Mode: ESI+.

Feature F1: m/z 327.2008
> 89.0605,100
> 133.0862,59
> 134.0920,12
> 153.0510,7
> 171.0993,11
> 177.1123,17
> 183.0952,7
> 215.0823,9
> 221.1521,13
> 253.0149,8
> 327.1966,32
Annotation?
C14H30O8, seen as [M+H]+; assigned to heptaethylene glycol, OCCOCCOCCOCCOCCOCCOCCO. Likely class: Organooxygen compounds. RT 98 s.
Peak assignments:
- 89.0605 = C4H9O2+ from *CCOCCO
- 133.0862 = C6H13O3+ from *CCOCCOCCO
- 177.1123 = C8H17O4+ from *CCOCCOCCOCCO
- 327.1966 = C14H31O8+ precursor
Possible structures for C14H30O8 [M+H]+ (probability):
- 94% heptaethylene glycol, OCCOCCOCCOCCOCCOCCOCCO
- 6% not listed

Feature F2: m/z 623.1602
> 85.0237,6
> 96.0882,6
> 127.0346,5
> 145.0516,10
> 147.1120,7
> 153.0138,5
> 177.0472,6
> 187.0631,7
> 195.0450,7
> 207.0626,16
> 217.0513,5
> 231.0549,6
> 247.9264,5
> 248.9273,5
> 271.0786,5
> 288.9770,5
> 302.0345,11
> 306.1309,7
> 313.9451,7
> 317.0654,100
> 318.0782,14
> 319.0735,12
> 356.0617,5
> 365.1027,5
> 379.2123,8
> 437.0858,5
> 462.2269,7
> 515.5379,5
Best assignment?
Composition C28H31O16+; not identified further. Likely class: Flavonoids. RT 179 s.
Peak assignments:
- 195.0450 = C13H7O2+
- 271.0786 = C12H15O7+
- 317.0654 = C16H13O7+
- 365.1027 = C21H17O6+

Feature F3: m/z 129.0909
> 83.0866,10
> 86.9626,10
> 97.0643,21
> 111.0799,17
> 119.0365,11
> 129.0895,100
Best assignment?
C7H13O2+; most likely C7H12O2 as [M+H]+. No structure assigned. RT 373 s.
Peak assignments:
- 83.0866 = C6H11+ (loss of CH2O2)
- 97.0643 = C6H9O+ (loss of CH4O)
- 111.0799 = C7H11O+ (loss of H2O)
- 129.0895 = C7H13O2+ precursor
Possible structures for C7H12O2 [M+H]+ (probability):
- 33% CC1CCC(=O)OC1C
- 10% 2-methylhexano-6-lactone, CC1CCCCOC1=O
- 5% 3,5-dimethoxycyclopentene, COC1C=CC(OC)C1
- 52% not listed

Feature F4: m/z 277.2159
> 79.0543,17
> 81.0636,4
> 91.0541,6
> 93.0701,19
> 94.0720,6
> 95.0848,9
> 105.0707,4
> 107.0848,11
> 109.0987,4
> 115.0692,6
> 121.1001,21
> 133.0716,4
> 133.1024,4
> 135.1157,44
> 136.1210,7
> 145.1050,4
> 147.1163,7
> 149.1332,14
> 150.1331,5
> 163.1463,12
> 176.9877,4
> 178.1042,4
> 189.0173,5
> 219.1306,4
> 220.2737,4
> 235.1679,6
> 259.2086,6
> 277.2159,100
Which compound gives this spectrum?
Composition C18H29O2+; not identified further. Likely class: Fatty Acyls. RT 411 s.
Peak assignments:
- 79.0543 = C6H7+
- 91.0541 = C7H7+
- 93.0701 = C7H9+
- 95.0848 = C7H11+
- 105.0707 = C8H9+
- 107.0848 = C8H11+
- 121.1001 = C9H13+
- 135.1157 = C10H15+
- 147.1163 = C11H15+
- 149.1332 = C11H17+
- 163.1463 = C12H19+
- 235.1679 = C15H23O2+ (loss of C3H6)
- 277.2159 = C18H29O2+ precursor

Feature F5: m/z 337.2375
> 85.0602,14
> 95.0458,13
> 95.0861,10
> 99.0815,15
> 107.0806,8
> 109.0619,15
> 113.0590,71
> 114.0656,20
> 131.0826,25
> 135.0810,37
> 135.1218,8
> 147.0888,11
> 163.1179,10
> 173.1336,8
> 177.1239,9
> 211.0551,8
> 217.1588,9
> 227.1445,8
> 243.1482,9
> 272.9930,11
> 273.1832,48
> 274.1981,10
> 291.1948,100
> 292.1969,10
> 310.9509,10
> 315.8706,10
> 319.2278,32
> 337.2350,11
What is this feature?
Composition C20H33O4+; not identified further. RT 432 s.
Peak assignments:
- 95.0861 = C7H11+
- 99.0815 = C6H11O+
- 113.0590 = C6H9O2+
- 135.0810 = C9H11O+
- 217.1588 = C15H21O+
- 273.1832 = C18H25O2+ (loss of C2H8O2)
- 291.1948 = C18H27O3+ (loss of C2H6O)
- 319.2278 = C20H31O3+ (loss of H2O)
- 337.2350 = C20H33O4+ precursor

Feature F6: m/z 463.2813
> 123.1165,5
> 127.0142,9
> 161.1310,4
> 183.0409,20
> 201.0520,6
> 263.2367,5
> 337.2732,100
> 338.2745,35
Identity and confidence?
C23H44O7P+; most likely C23H43O7P as [M+H]+. No structure assigned. Likely class: Glycerophospholipids. RT 478 s.
Peak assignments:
- 123.1165 = C9H15+
- 127.0142 = C2H8O4P+
- 161.1310 = C12H17+
- 183.0409 = C5H12O5P+
- 201.0520 = C5H14O6P+
- 263.2367 = C18H31O+
- 337.2732 = C21H37O3+
Possible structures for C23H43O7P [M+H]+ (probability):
- 50% CCCCCC=CCC=CCCCCCCCC(=O)OCC(O)COP(=O)(O)OCC
- 4% CCCCCC=CCC=CCCCCCCCC(=O)OCC(O)COP(=O)(OC)OC (in silico)
- 3% CCCCCC=CCC=CCCCCCCCC(=O)OC(CO)COP(=O)(O)OCC (in silico)
- 43% not listed

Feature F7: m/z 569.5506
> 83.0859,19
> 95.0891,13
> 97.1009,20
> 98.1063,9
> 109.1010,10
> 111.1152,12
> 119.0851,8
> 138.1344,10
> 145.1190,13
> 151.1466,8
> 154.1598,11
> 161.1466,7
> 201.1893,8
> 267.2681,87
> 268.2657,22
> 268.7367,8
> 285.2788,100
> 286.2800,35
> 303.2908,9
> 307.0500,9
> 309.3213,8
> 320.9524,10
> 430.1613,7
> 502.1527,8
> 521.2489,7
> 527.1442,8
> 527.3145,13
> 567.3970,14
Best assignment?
Composition C36H73O4+; not identified further. RT 666 s.
Peak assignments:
- 83.0859 = C6H11+
- 97.1009 = C7H13+
- 109.1010 = C8H13+
- 111.1152 = C8H15+
- 119.0851 = C9H11+
- 151.1466 = C11H19+
- 267.2681 = C18H35O+
- 285.2788 = C18H37O2+
- 303.2908 = C18H39O3+

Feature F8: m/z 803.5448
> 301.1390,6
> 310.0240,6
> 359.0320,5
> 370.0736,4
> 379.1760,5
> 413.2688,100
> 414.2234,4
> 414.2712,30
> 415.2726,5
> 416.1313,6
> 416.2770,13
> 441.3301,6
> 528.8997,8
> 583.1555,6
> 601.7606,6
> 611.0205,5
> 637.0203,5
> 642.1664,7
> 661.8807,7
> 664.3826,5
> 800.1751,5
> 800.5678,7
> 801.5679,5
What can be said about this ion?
Composition C48H76NaO8+; not identified further. Likely class: Steroids and steroid derivatives. RT 693 s.
Peak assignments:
- 301.1390 = C16H22NaO4+
- 379.1760 = C20H27O7+
- 413.2688 = C26H37O4+
- 441.3301 = C27H46NaO3+

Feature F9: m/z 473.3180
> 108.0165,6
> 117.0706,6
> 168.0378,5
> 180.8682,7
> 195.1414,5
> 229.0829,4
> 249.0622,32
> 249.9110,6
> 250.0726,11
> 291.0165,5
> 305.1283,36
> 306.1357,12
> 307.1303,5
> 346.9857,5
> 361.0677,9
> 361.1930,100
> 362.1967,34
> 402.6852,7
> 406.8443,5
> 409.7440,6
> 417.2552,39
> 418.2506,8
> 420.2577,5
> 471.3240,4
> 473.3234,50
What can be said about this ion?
C29H46O3P+; most likely C29H45O3P as [M+H]+. No structure assigned. Likely class: Benzene and substituted derivatives. RT 695 s.
Peak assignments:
- 117.0706 = C9H9+
- 305.1283 = C17H22O3P+
- 361.1930 = C21H30O3P+
- 417.2552 = C25H38O3P+ (loss of C4H8)
Possible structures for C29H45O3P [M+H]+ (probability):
- 25% CC(C)(C)c1ccc(OP(C)(=O)Oc2ccc(C(C)(C)C)cc2C(C)(C)C)c(C(C)(C)C)c1
- 14% bis(2,4-ditert-butylphenyl) methyl phosphite, COP(Oc1ccc(C(C)(C)C)cc1C(C)(C)C)Oc1ccc(C(C)(C)C)cc1C(C)(C)C
- 11% Cc1cc(C(C)(C)C)c(OP(O)Oc2ccc(C(C)(C)C)cc2C(C)(C)C)c(C(C)(C)C)c1
- 50% not listed

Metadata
Organism: Citrus sinensis
Acquired on: maXis 4G
Study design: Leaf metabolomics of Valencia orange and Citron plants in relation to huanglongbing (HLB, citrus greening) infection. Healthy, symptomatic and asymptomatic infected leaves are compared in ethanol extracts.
Extract: ethanol
Material: leaf
Strain: Valencia orange
Data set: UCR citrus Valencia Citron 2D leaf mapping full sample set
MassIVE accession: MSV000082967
